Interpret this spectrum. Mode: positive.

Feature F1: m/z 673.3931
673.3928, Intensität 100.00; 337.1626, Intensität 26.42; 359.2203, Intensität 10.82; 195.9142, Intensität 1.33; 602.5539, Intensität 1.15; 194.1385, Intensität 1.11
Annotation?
C36H58NaO10+; most likely C36H58O10 as [M+Na]+. No structure assigned. Class: Steroids and steroid derivatives. Observed at 3.0 min.
Peak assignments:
- 337.1626 C16H26NaO6+
- 673.3928 C36H58NaO10+ (precursor)

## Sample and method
Sample origin: Cucumis melo
MS platform: Q Exactive
Preparation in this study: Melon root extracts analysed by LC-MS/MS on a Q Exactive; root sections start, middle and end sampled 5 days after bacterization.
This injection: material: root, start section; time: 5 days; treatment: Pseudomonas 1606 plus Bacillus FZB42
Study: bacterized roots
